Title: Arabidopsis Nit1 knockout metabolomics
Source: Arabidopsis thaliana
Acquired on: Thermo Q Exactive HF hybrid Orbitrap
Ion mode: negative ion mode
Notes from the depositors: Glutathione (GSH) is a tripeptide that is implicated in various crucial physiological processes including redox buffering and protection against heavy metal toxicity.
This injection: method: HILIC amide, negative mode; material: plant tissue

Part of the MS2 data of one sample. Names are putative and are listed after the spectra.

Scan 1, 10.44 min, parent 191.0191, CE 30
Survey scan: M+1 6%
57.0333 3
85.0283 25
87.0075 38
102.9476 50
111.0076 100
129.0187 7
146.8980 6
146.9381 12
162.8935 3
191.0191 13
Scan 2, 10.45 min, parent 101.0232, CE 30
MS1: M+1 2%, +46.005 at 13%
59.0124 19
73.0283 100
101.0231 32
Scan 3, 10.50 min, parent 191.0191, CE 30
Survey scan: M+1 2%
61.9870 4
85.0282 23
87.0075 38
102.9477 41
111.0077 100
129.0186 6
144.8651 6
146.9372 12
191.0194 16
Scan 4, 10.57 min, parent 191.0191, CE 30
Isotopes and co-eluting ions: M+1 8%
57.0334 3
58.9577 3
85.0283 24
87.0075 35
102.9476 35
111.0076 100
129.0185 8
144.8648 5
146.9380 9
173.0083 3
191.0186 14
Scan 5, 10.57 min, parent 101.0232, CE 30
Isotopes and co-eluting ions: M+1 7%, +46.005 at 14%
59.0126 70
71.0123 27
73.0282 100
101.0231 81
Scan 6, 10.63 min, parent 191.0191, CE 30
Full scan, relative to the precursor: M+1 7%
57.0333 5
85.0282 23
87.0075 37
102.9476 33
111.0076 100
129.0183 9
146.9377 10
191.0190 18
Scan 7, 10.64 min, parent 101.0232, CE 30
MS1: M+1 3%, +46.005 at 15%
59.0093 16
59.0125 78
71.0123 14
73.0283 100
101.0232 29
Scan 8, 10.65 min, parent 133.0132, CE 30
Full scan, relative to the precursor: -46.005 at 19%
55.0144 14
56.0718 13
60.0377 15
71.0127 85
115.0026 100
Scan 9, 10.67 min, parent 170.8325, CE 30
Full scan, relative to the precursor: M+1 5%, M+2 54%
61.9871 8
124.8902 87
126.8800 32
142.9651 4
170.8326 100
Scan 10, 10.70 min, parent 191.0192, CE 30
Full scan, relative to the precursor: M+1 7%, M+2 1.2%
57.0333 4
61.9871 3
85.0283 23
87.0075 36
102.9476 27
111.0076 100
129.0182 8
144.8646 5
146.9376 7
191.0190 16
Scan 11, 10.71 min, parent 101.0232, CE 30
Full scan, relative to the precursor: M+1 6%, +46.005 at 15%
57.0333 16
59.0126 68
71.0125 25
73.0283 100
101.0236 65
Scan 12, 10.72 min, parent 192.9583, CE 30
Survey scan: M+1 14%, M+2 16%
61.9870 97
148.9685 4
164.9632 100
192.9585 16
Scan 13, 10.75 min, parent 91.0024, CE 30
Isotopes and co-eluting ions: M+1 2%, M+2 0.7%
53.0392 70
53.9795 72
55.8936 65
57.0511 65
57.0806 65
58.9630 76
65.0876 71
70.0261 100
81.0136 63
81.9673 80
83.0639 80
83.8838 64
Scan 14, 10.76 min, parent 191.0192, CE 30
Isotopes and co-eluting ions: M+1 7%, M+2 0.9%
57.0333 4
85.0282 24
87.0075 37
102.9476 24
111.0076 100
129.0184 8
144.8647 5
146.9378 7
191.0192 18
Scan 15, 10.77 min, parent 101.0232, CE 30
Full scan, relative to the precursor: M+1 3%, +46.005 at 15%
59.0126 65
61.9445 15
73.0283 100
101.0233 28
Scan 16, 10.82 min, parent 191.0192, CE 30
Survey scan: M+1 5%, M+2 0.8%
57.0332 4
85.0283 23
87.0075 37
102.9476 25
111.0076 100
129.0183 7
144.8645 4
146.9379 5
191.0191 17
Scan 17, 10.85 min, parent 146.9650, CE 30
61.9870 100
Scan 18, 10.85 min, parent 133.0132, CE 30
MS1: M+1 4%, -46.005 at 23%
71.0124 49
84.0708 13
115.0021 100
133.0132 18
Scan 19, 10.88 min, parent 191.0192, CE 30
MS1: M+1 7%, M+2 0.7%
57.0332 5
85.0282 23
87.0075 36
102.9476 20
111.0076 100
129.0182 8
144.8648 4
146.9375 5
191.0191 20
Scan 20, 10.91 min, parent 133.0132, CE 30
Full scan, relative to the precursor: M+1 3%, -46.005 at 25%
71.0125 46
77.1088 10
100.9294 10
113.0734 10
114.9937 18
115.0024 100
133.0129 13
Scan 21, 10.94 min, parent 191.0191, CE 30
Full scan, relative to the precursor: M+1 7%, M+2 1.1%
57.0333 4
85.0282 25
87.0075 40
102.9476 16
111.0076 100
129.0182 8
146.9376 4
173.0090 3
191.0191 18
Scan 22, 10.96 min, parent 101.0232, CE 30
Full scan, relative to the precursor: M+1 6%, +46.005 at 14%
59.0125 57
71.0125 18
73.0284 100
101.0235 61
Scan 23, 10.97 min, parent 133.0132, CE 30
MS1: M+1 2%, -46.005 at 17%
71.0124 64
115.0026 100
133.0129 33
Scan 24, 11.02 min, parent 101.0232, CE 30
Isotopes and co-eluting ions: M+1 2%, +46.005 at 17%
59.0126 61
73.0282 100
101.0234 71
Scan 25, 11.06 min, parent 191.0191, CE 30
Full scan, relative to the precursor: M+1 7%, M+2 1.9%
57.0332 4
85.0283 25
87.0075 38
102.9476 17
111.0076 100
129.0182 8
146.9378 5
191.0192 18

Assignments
1 (191.0191): Putatively Citric acid (C6H8O7, [M-H]-): O=C(O)CC(O)(CC(=O)O)C(=O)O.
Assigned peaks: 191.0191 precursor; 129.0187 C5H5O4-; 111.0076 C5H3O3-; 87.0075 C3H3O3-; 85.0283 C4H5O2-; 57.0333 C3H5O-
2 (101.0232): Composition C4H5O3-; not identified further.
Assigned peaks: 101.0231 precursor; 73.0283 C3H5O2-; 59.0124 C2H3O2-
3 (191.0191): [M-H]- of Citric acid (C6H8O7); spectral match. O=C(O)CC(O)(CC(=O)O)C(=O)O.
Assigned peaks: 191.0194 precursor; 129.0186 C5H5O4-; 111.0077 C5H3O3-; 87.0075 C3H3O3-; 85.0282 C4H5O2-
4 (191.0191): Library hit: Citric acid; C6H8O7; [M-H]-; O=C(O)CC(O)(CC(=O)O)C(=O)O.
Assigned peaks: 191.0186 precursor; 173.0083 C6H5O6-; 129.0185 C5H5O4-; 111.0076 C5H3O3-; 87.0075 C3H3O3-; 85.0283 C4H5O2-; 57.0334 C3H5O-
5 (101.0232): Composition C4H5O3-; not identified further.
Assigned peaks: 101.0231 precursor; 73.0282 C3H5O2-; 71.0123 C3H3O2-; 59.0126 C2H3O2-
6 (191.0191): Neutral formula C6H8O7 ([M-H]-); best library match Citric acid, SMILES O=C(O)CC(O)(CC(=O)O)C(=O)O.
Assigned peaks: 191.0190 precursor; 129.0183 C5H5O4-; 111.0076 C5H3O3-; 87.0075 C3H3O3-; 85.0282 C4H5O2-; 57.0333 C3H5O-
7 (101.0232): Composition C4H5O3-; not identified further.
Assigned peaks: 101.0232 precursor; 73.0283 C3H5O2-; 71.0123 C3H3O2-; 59.0125 C2H3O2-
8 (133.0132): Composition C4H5O5-; not identified further.
Assigned peaks: 115.0026 C4H3O4-; 71.0127 C3H3O2-
9 (170.8325): Unknown.
10 (191.0192): Neutral formula C6H8O7 ([M-H]-); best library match Citric acid, SMILES OC(=O)C(O)(CC(=O)O)CC(=O)O.
Assigned peaks: 191.0190 precursor; 129.0182 C5H5O4-; 111.0076 C5H3O3-; 87.0075 C3H3O3-; 85.0283 C4H5O2-; 57.0333 C3H5O-
11 (101.0232): Composition C4H5O3-; not identified further.
Assigned peaks: 101.0236 precursor; 73.0283 C3H5O2-; 71.0125 C3H3O2-; 59.0126 C2H3O2-; 57.0333 C3H5O-
12 (192.9583): Unassigned.
13 (91.0024): No annotation.
14 (191.0192): Neutral formula C6H8O7 ([M-H]-); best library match Citric acid, SMILES O=C(O)CC(O)(CC(=O)O)C(=O)O.
Assigned peaks: 191.0192 precursor; 129.0184 C5H5O4-; 111.0076 C5H3O3-; 87.0075 C3H3O3-; 85.0282 C4H5O2-; 57.0333 C3H5O-
15 (101.0232): Composition C4H5O3-; not identified further.
Assigned peaks: 101.0233 precursor; 73.0283 C3H5O2-; 59.0126 C2H3O2-
16 (191.0192): [M-H]-, C6H8O7, O=C(O)CC(O)(CC(=O)O)C(=O)O, Citric acid [level 2].
Assigned peaks: 191.0191 precursor; 129.0183 C5H5O4-; 111.0076 C5H3O3-; 87.0075 C3H3O3-; 85.0283 C4H5O2-; 57.0332 C3H5O-
17 (146.9650): Unknown.
18 (133.0132): Composition C4H5O5-; not identified further.
Assigned peaks: 133.0132 precursor; 115.0021 C4H3O4-; 71.0124 C3H3O2-
19 (191.0192): Citric acid, C6H8O7, [M-H]-, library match (level 2). SMILES O=C(O)CC(O)(CC(=O)O)C(=O)O.
Assigned peaks: 191.0191 precursor; 129.0182 C5H5O4-; 111.0076 C5H3O3-; 87.0075 C3H3O3-; 85.0282 C4H5O2-; 57.0332 C3H5O-
20 (133.0132): Composition C4H5O5-; not identified further.
Assigned peaks: 133.0129 precursor; 115.0024 C4H3O4-; 71.0125 C3H3O2-
21 (191.0191): C6H8O7, seen as [M-H]-. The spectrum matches Citric acid, O=C(O)CC(O)(CC(=O)O)C(=O)O (MSI level 2).
Assigned peaks: 191.0191 precursor; 129.0182 C5H5O4-; 111.0076 C5H3O3-; 87.0075 C3H3O3-; 85.0282 C4H5O2-; 57.0333 C3H5O-
22 (101.0232): Composition C4H5O3-; not identified further.
Assigned peaks: 101.0235 precursor; 73.0284 C3H5O2-; 71.0125 C3H3O2-; 59.0125 C2H3O2-
23 (133.0132): Composition C4H5O5-; not identified further.
Assigned peaks: 133.0129 precursor; 115.0026 C4H3O4-; 71.0124 C3H3O2-
24 (101.0232): Composition C4H5O3-; not identified further.
Assigned peaks: 101.0234 precursor; 73.0282 C3H5O2-; 59.0126 C2H3O2-
25 (191.0191): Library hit: Citric acid; C6H8O7; [M-H]-; O=C(O)C(O)(CC(=O)O)CC(=O)O.
Assigned peaks: 191.0192 precursor; 129.0182 C5H5O4-; 111.0076 C5H3O3-; 87.0075 C3H3O3-; 85.0283 C4H5O2-; 57.0332 C3H5O-
